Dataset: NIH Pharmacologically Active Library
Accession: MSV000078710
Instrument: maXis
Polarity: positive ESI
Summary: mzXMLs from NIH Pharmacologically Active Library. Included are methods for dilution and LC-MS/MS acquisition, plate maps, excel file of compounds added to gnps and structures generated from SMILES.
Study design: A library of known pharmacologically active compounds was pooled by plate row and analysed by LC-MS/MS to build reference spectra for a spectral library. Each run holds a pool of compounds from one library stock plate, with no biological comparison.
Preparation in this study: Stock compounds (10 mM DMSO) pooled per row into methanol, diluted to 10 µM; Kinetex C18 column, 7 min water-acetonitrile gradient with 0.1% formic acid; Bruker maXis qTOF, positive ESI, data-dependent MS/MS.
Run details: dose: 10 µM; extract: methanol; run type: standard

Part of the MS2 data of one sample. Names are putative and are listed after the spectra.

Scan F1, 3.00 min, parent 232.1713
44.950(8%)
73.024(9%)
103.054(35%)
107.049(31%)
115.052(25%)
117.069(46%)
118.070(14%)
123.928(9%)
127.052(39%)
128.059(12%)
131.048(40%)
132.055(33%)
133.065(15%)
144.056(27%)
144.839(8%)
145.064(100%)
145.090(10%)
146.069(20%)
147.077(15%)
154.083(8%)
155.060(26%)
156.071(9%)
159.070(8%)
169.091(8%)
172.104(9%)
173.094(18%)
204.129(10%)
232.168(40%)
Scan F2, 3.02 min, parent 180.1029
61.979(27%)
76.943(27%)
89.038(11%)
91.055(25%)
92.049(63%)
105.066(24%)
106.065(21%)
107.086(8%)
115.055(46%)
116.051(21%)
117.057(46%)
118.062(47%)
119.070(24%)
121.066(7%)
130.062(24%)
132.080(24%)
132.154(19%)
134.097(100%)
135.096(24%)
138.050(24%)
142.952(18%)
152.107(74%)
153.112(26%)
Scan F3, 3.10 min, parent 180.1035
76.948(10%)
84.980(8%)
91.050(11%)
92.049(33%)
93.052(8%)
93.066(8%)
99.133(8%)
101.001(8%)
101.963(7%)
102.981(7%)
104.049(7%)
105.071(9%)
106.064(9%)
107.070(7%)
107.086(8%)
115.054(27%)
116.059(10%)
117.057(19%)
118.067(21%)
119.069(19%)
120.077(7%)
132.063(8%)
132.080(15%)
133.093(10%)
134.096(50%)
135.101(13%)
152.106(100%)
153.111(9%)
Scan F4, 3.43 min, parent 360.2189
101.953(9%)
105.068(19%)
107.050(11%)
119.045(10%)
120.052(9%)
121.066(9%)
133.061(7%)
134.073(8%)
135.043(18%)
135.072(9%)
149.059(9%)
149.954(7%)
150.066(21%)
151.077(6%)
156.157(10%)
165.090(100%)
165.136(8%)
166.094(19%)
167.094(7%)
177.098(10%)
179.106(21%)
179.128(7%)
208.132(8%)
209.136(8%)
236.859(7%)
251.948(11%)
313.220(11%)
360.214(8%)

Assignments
F1 (232.1713): The ion is C15H22NO+. Class: Indanes.
F2 (180.1029): Best structure, with high confidence: fusaric acid, CCCCc1ccc(C(=O)O)nc1 (C10H13NO2, [M+H]+). Class: Pyridines and derivatives. Estimated probability 0.94.
Candidates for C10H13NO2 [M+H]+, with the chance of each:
- fusaric acid, CCCCc1ccc(C(=O)O)nc1, p=0.94
- none of these, p=0.06
F3 (180.1035): Best structure, with high confidence: fusaric acid, CCCCc1ccc(C(=O)O)nc1 (C10H13NO2, [M+H]+). Estimated probability 0.96.
Candidates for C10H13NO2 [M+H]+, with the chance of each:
- fusaric acid, CCCCc1ccc(C(=O)O)nc1, p=0.96
- none of these, p=0.04
F4 (360.2189): The ion is C21H30NO4+. Estimated probability 0.98.
